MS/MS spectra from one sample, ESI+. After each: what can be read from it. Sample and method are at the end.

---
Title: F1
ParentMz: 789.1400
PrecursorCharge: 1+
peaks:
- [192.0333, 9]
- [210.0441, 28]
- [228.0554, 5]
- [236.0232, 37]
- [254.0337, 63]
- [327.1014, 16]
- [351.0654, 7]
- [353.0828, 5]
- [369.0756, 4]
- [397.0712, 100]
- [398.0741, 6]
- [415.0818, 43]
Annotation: Not annotated. RT 84 s.

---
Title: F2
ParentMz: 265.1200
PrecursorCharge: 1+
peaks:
- [83.0606, 4, "C4H7N2+ (loss of C9H10O4)"]
- [84.0446, 19, "C4H6NO+ (loss of C9H11NO3)"]
- [91.0543, 14, "C7H7+ (loss of C6H10N2O4)"]
- [120.0445, 10, "C7H6NO+ (loss of C6H11NO3)"]
- [129.0659, 12, "C5H9N2O2+ (loss of C8H8O2)"]
- [130.0501, 100, "C5H8NO3+ (loss of C8H9NO)"]
- [132.0445, 35, "C8H6NO+ (loss of C5H11NO3)"]
- [134.0602, 6, "C8H8NO+ (loss of C5H9NO3)"]
- [136.0759, 15, "C8H10NO+ (loss of C5H7NO3)"]
- [147.0766, 11, "C5H11N2O3+ (loss of C8H6O)"]
- [162.0552, 12, "C9H8NO2+ (loss of C4H9NO2)"]
- [198.0507, 11]
- [247.0866, 26]
- [248.0905, 4]
Annotation: C13H17N2O4+; most likely C13H16N2O4 as [M+H]+. No structure assigned. Confidence 0.79. RT 85 s.
Structure candidates for C13H16N2O4 [M+H]+, most likely first: 10% Phenylacetylglutamine, NC(=O)CCC(NC(=O)Cc1ccccc1)C(=O)O; 90% other

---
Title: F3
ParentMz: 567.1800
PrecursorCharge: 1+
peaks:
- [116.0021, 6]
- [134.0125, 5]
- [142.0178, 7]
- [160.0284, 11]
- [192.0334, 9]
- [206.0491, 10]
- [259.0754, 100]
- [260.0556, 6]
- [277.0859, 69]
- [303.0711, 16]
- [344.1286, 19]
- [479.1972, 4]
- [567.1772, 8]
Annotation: No confident match or formula. RT 94 s.

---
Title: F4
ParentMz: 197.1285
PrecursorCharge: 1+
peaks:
- [84.0810, 30, "C5H10N+ (loss of C5H7NO2)"]
- [130.0865, 13, "C6H12NO2+ (loss of C4H5N)"]
- [134.0966, 100, "C9H12N+ (loss of CH5NO2)"]
- [150.0077, 5]
- [197.1287, 23, "precursor"]
Annotation: Composition C10H17N2O2+; not identified further. Class: Carboxylic acids and derivatives. Confidence 1.00. RT 97 s.

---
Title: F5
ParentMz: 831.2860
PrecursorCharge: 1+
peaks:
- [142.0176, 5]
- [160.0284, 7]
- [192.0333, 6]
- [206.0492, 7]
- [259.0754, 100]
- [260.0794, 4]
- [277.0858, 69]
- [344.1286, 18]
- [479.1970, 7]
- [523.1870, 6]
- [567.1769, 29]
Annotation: Unassigned. RT 105 s.

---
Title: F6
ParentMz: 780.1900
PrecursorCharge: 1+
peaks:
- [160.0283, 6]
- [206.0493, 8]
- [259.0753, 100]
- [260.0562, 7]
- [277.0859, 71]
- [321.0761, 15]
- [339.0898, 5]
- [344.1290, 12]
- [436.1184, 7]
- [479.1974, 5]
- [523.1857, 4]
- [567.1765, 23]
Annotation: Not annotated. RT 105 s.

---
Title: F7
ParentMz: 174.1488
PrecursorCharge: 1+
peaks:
- [61.0112, 19]
- [69.0703, 100, "C5H9+ (loss of C4H11NO2)"]
- [73.0652, 16, "C4H9O+ (loss of C5H11NO)"]
- [81.0701, 4]
- [86.0966, 5, "C5H12N+ (loss of C4H8O2)"]
- [91.0543, 5]
- [93.0700, 5, "C7H9+ (loss of C2H11NO2)"]
- [97.0649, 16, "C6H9O+ (loss of C3H11NO)"]
- [97.1013, 5, "C7H13+ (loss of C2H7NO2)"]
- [115.0755, 13, "C6H11O2+ (loss of C3H9N)"]
- [121.1013, 4, "C9H13+ (loss of 2 H2O + NH3)"]
- [156.1386, 74, "C9H18NO+ (loss of H2O)"]
- [174.1491, 31, "precursor"]
Annotation: Level 3: related to the [M+H]+ ion of Aminocaproic acid, NCCCCCC(=O)O, with +C3H6 (+42.0470 Da). That gives C9H19NO2 ([M+H]+). Treat the relationship as a lead only. RT 106 s.

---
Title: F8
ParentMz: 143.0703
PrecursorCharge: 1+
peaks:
- [55.0548, 7, "C4H7+ (loss of C3H4O3)"]
- [56.9653, 9]
- [67.0546, 5, "C5H7+ (loss of C2H4O3)"]
- [69.0703, 100, "C5H9+ (loss of C2H2O3)"]
- [70.0129, 8]
- [73.0652, 12, "C4H9O+ (loss of C3H2O2)"]
- [79.0181, 63, "C5H3O+ (loss of C2H8O2)"]
- [79.0545, 27, "C6H7+ (loss of CH2O2 + H2O)"]
- [81.0337, 9, "C5H5O+ (loss of C2H6O2)"]
- [83.0857, 4]
- [84.9599, 48]
- [88.0233, 45]
- [97.0650, 24, "C6H9O+ (loss of CH2O2)"]
- [97.1013, 5]
- [102.9704, 13]
- [120.0238, 10]
- [120.9810, 6]
- [125.0601, 6, "C7H9O2+ (loss of H2O)"]
- [126.0915, 5]
- [143.0705, 27, "precursor"]
Annotation: Composition C7H11O3+; not identified further. Possibly formed in the source. Confidence 0.99. RT 107 s.

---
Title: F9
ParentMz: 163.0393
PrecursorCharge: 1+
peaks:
- [56.9654, 2]
- [68.9976, 2, "C3HO2+ (loss of C6H6O)"]
- [75.0266, 2]
- [76.0219, 4]
- [79.0545, 3, "C6H7+ (loss of C3O3)"]
- [84.9600, 2]
- [91.0544, 6, "C7H7+ (loss of C2O3)"]
- [93.0701, 2]
- [95.0493, 4]
- [103.0543, 2]
- [105.0010, 1]
- [105.0337, 25, "C7H5O+ (loss of C2H2O2)"]
- [105.0700, 2]
- [106.0370, 3]
- [107.0493, 6, "C7H7O+ (loss of C2O2)"]
- [107.0857, 3]
- [116.9664, 2]
- [117.0701, 5]
- [118.0653, 2]
- [119.0494, 2, "C8H7O+ (loss of CO2)"]
- [121.0286, 11, "C7H5O2+ (loss of C2H2O)"]
- [121.0648, 2]
- [121.1014, 1]
- [122.0269, 7]
- [122.0602, 1]
- [131.0363, 1]
- [131.0493, 5]
- [134.0601, 2]
- [135.0806, 10]
- [135.0917, 3]
- [136.0757, 1]
- [139.9824, 5]
- [145.0650, 2]
- [145.1016, 1]
- [163.0393, 100, "precursor"]
Annotation: C9H7O3+; most likely C9H6O3 as [M+H]+. No structure assigned. Confidence 0.94. RT 110 s.

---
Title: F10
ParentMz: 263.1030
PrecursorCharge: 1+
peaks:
- [116.0707, 11, "C5H10NO2+ (loss of C8H5NO2)"]
- [120.0809, 9, "C8H10N+ (loss of C5H5NO4)"]
- [130.0653, 12, "C9H8N+ (loss of C4H7NO4)"]
- [157.0763, 100, "C10H9N2+ (loss of C3H6O4)"]
- [158.0603, 16, "C10H8NO+ (loss of C3H7NO3)"]
- [158.0798, 4]
- [175.0869, 60, "C10H11N2O+ (loss of C3H4O3)"]
- [203.0817, 23, "C11H11N2O2+ (loss of C2H4O2)"]
- [217.0977, 7, "C12H13N2O2+ (loss of CH2O2)"]
- [221.0925, 26, "C11H13N2O3+ (loss of C2H2O)"]
- [245.0923, 9, "C13H13N2O3+ (loss of H2O)"]
Annotation: C13H15N2O4+; most likely C13H14N2O4 as [M+H]+. No structure assigned. Class: Indoles and derivatives. Confidence 0.99. RT 111 s.
Structure candidates for C13H14N2O4 [M+H]+, most likely first: 40% CC(=O)N1C(C(=O)O)CC2(O)c3ccccc3NC12; 16% 2-acetamido-3-(2-oxo-1,3-dihydroindol-3-yl)propanoic acid, CC(=O)NC(CC1C(=O)Nc2ccccc21)C(=O)O; 44% other

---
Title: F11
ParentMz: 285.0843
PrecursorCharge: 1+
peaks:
- [56.0501, 12, "C3H6N+"]
- [74.0240, 11, "C2H4NO2+"]
- [75.0266, 6]
- [84.0446, 6, "C4H6NO+"]
- [85.0287, 6, "C4H5O2+"]
- [86.0966, 6]
- [91.0543, 12, "C7H7+ (loss of C6H7N2NaO4)"]
- [93.0700, 3, "C7H9+ (loss of C6H5N2NaO4)"]
- [95.0856, 5, "C7H11+ (loss of C6H3N2NaO4)"]
- [98.0603, 3, "C5H8NO+ (loss of C8H6NNaO3)"]
- [116.0707, 6, "C5H10NO2+ (loss of C8H4NNaO2)"]
- [121.0649, 3, "C8H9O+ (loss of C5H5N2NaO3)"]
- [126.0552, 3, "C6H8NO2+ (loss of C7H6NNaO2)"]
- [132.1020, 3]
- [149.0267, 4]
- [164.0708, 3, "C9H10NO2+ (loss of C4H4NNaO2)"]
- [166.0535, 18, "C11H6N2+•"]
- [174.0916, 25, "C11H12NO+ (loss of C2H2NNaO3)"]
- [175.0949, 5]
- [185.0967, 3]
- [195.0306, 3]
- [197.0684, 10, "C10H10N2NaO+ (loss of C3H4O3)"]
- [197.1287, 11]
- [203.1070, 6]
- [220.0972, 67, "C12H14NO3+ (loss of CNNaO)"]
- [221.1003, 14]
- [221.1184, 3]
- [231.1021, 5]
- [243.0742, 9, "C11H12N2NaO3+ (loss of C2H2O)"]
- [243.1334, 3]
- [249.1121, 4]
- [285.0845, 100, "precursor"]
Annotation: C13H14N2NaO4+; most likely C13H14N2O4 as [M+Na]+. No structure assigned. Class: Indoles and derivatives. Another ion of the same compound would help confirm this. Confidence 0.92. RT 111 s.

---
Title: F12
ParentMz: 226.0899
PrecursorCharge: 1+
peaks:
- [90.0374, 11, "C3H8NS+ (loss of C8H8O2)"]
- [91.0544, 15, "C7H7+ (loss of C4H9NO2S)"]
- [107.0493, 7, "C7H7O+ (loss of C4H9NOS)"]
- [108.0479, 9, "C3H10NOS+ (loss of C8H6O)"]
- [111.0442, 5, "C6H7O2+ (loss of C5H9NS)"]
- [119.0857, 4, "C9H11+ (loss of C2H5NO2S)"]
- [147.0808, 4, "C10H11O+ (loss of CH5NOS)"]
- [151.0394, 4]
- [161.0964, 10, "C11H13O+ (loss of H3NOS)"]
- [162.0916, 100, "C10H12NO+ (loss of CH4OS)"]
- [163.0950, 5]
- [163.1119, 6, "C11H15O+ (loss of HNOS)"]
- [167.0705, 7]
- [191.1069, 7]
Annotation: C11H16NO2S+; most likely C11H15NO2S as [M+H]+. No structure assigned. Class: Benzene and substituted derivatives. Confidence 0.96. RT 112 s.
Structure candidates for C11H15NO2S [M+H]+, most likely first: 17% CS(=O)CCNC(=O)Cc1ccccc1 (in silico); 83% other

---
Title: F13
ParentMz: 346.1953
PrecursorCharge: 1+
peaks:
- [72.0812, 53, "C4H10N+"]
- [85.0287, 13, "C4H5O2+"]
- [86.0967, 36, "C5H12N+"]
- [128.1074, 8, "C7H14NO+"]
- [132.1021, 12, "C6H14NO2+"]
- [135.0806, 5, "C9H11O+"]
- [141.1025, 18, "C7H13N2O+"]
- [169.0859, 7, "C9H13O3+ (loss of C6H15N3O3)"]
- [169.0980, 9, "C8H13N2O2+ (loss of C7H15NO4)"]
- [170.0802, 6]
- [170.1173, 4, "C9H16NO2+ (loss of C6H12N2O4)"]
- [187.1081, 100, "C8H15N2O3+ (loss of C7H13NO3)"]
- [201.1237, 45, "C9H17N2O3+ (loss of C6H11NO3)"]
- [215.1032, 17, "C9H15N2O4+ (loss of C6H13NO2)"]
- [229.1189, 6, "C10H17N2O4+ (loss of C5H11NO2)"]
Annotation: C15H28N3O6+; most likely C15H27N3O6 as [M+H]+. No structure assigned. Class: Polypeptides. Confidence 0.95. RT 114 s.
Structure candidates for C15H27N3O6 [M+H]+, most likely first: 9% Val-Asp-Ile, CCC(C)C(NC(=O)C(CC(=O)O)NC(=O)C(N)C(C)C)C(=O)O; 7% Val-Asp-Leu, CC(C)CC(NC(=O)C(CC(=O)O)NC(=O)C(N)C(C)C)C(=O)O; 84% other

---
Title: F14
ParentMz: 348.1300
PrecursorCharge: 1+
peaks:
- [85.0287, 13, "C4H5O2+"]
- [86.0967, 10]
- [95.0494, 7, "C6H7O+"]
- [123.0443, 20, "C7H7O2+"]
- [128.1073, 12]
- [130.0655, 7]
- [140.0473, 5]
- [155.0707, 100, "C8H11O3+ (loss of C6H11NO6)"]
- [156.0742, 5]
Annotation: C14H22NO9+; most likely C14H18O9 as [M+NH4]+. No structure assigned. Class: Organooxygen compounds. Confidence 0.96. RT 116 s.

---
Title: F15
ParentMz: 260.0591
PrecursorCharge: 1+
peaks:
- [85.0287, 5, "C4H5O2+ (loss of C6H9NO3S)"]
- [96.0446, 5, "C5H6NO+ (loss of C5H8O4S)"]
- [97.0286, 21, "C5H5O2+ (loss of C5H9NO3S)"]
- [105.0007, 5, "C3H5O2S+ (loss of C7H9NO3)"]
- [114.0552, 10, "C5H8NO2+ (loss of C5H6O3S)"]
- [122.0273, 13, "C3H8NO2S+ (loss of C7H6O3)"]
- [126.0374, 6, "C6H8NS+ (loss of C4H6O5)"]
- [139.0392, 4, "C7H7O3+ (loss of C3H7NO2S)"]
- [154.0325, 10, "C7H8NOS+ (loss of C3H6O4)"]
- [156.0117, 19, "C6H6NO2S+ (loss of C4H8O3)"]
- [170.0452, 6, "C7H8NO4+ (loss of C3H6OS)"]
- [172.0430, 13, "C7H10NO2S+ (loss of C3H4O3)"]
- [184.0067, 11, "C7H6NO3S+ (loss of C3H8O2)"]
- [202.0172, 100, "C7H8NO4S+ (loss of C3H6O)"]
- [214.0537, 15, "C9H12NO3S+ (loss of CH2O2)"]
- [218.0487, 27, "C8H12NO4S+ (loss of C2H2O)"]
- [260.0591, 52, "precursor"]
Annotation: C10H14NO5S+; most likely C10H13NO5S as [M+H]+. No structure assigned. Class: Carboxylic acids and derivatives. Confidence 0.82. RT 116 s.

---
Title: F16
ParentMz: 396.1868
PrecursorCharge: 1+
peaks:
- [57.0340, 8, "C3H5O+"]
- [69.0703, 5, "C5H9+"]
- [71.0495, 7, "C4H7O+"]
- [79.0545, 6, "C6H7+"]
- [81.0701, 5, "C6H9+"]
- [93.0700, 12, "C7H9+"]
- [97.0650, 22, "C6H9O+"]
- [105.0701, 6, "C8H9+"]
- [107.0857, 46, "C8H11+"]
- [121.1013, 37, "C9H13+"]
- [127.0755, 5, "C7H11O2+"]
- [131.0857, 7, "C10H11+"]
- [139.1119, 7, "C9H15O+"]
- [141.0183, 13, "C6H5O4+"]
- [149.0963, 79, "C10H13O+"]
- [167.1069, 100, "C10H15O2+"]
- [168.1104, 4]
- [185.1174, 39, "C10H17O3+"]
- [203.1279, 24, "C10H19O4+ (loss of C6H11NO6)"]
Annotation: C16H30NO10+; most likely C16H26O10 as [M+NH4]+. No structure assigned. Confidence 0.99. RT 122 s.

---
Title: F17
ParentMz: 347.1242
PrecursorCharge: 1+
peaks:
- [60.0813, 4, "C3H10N+"]
- [85.0286, 16, "C4H5O2+"]
- [95.0857, 5, "C7H11+"]
- [107.0856, 4, "C8H11+"]
- [123.0442, 4, "C7H7O2+"]
- [125.0964, 6, "C8H13O+"]
- [128.0706, 6, "C6H10NO2+"]
- [130.0654, 5, "C9H8N+"]
- [135.0805, 10, "C9H11O+"]
- [138.0551, 13, "C7H8NO2+"]
- [141.0185, 4, "C6H5O4+"]
- [155.0704, 18, "C8H11O3+ (loss of C9H8N2O3)"]
- [164.0708, 11, "C9H10NO2+ (loss of C8H9NO4)"]
- [166.0500, 14, "C8H8NO3+ (loss of C9H11NO3)"]
- [170.0813, 6, "C8H12NO3+ (loss of C9H7NO3)"]
- [171.0655, 14, "C8H11O4+ (loss of C9H8N2O2)"]
- [182.0813, 12, "C9H12NO3+ (loss of C8H7NO3)"]
- [187.1078, 6]
- [198.0915, 5, "C13H12NO+ (loss of C4H7NO5)"]
- [208.0606, 5, "C10H10NO4+ (loss of C7H9NO2)"]
- [226.0868, 18, "C14H12NO2+ (loss of C3H7NO4)"]
- [240.1023, 7, "C15H14NO2+ (loss of C2H5NO4)"]
- [241.0974, 22, "C14H13N2O2+ (loss of C3H6O4)"]
- [256.0964, 6, "C15H14NO3+ (loss of C2H5NO3)"]
- [259.1078, 4, "C14H15N2O3+ (loss of C3H4O3)"]
- [268.0969, 12, "C16H14NO3+ (loss of CH5NO3)"]
- [269.0922, 13, "C15H13N2O3+ (loss of C2H6O3)"]
- [283.1080, 8, "C16H15N2O3+ (loss of CH2O2 + H2O)"]
- [284.0912, 11, "C16H14NO4+ (loss of CH5NO2)"]
- [286.1073, 9, "C16H16NO4+ (loss of CH3NO2)"]
- [287.1023, 25, "C15H15N2O4+ (loss of C2H4O2)"]
- [301.1178, 23, "C16H17N2O4+ (loss of CH2O2)"]
- [311.1024, 8, "C17H15N2O4+ (loss of 2 H2O)"]
- [319.1288, 8, "C16H19N2O5+ (loss of CO)"]
- [329.1114, 7]
- [347.1241, 100, "precursor"]
Annotation: C17H19N2O6+; most likely C17H18N2O6 as [M+H]+. No structure assigned. Confidence 0.82. RT 123 s.
Structure candidates for C17H18N2O6 [M+H]+, most likely first: 9% O=Cc1cc(CCC(=O)O)c(Cc2[nH]c(C=O)cc2CCC(=O)O)[nH]1; 7% Miraxanthin V, O=C(O)C1=CC(=CC=NCCc2ccc(O)c(O)c2)CC(C(=O)O)N1; 84% other

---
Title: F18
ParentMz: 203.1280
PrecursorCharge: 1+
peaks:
- [57.0340, 16, "C3H5O+ (loss of C7H14O3)"]
- [67.0546, 10, "C5H7+ (loss of C5H12O4)"]
- [69.0702, 14, "C5H9+ (loss of C5H10O4)"]
- [71.0495, 21, "C4H7O+ (loss of C6H12O3)"]
- [79.0545, 28, "C6H7+ (loss of C4H12O4)"]
- [81.0701, 11, "C6H9+ (loss of C4H10O4)"]
- [85.0286, 4, "C4H5O2+ (loss of C6H14O2)"]
- [93.0700, 31, "C7H9+ (loss of C3H10O4)"]
- [95.0492, 7, "C6H7O+ (loss of C4H12O3)"]
- [97.0649, 21, "C6H9O+ (loss of C4H10O3)"]
- [99.0442, 8, "C5H7O2+ (loss of C5H12O2)"]
- [105.0700, 14]
- [107.0856, 100, "C8H11+ (loss of C2H8O4)"]
- [108.0889, 4]
- [109.0648, 6, "C7H9O+ (loss of C3H10O3)"]
- [121.1013, 50]
- [123.0806, 6, "C8H11O+ (loss of C2H8O3)"]
- [125.0598, 5, "C7H9O2+ (loss of C3H10O2)"]
- [131.0856, 17]
- [139.1118, 5]
- [149.0963, 73, "C10H13O+ (loss of 3 H2O)"]
- [167.1068, 28, "C10H15O2+ (loss of 2 H2O)"]
Annotation: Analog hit: 10-Hydroxydecanoic acid | O=C(O)CCCCCCCCCO | [M+H]+ | delta +13.9793 | +O -H2. So [M+H]+ of C10H18O4. The link is tentative. RT 127 s.

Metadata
Sample origin: Homo sapiens
Mass spectrometer: Q Exactive
Method: C18 positive ESI, Q Exactive
Material: urine
Clinical group: healthy
Extract: methanol
Study: Amerindians UrbanizationGradient
Tags: feces, urine, skin, urban
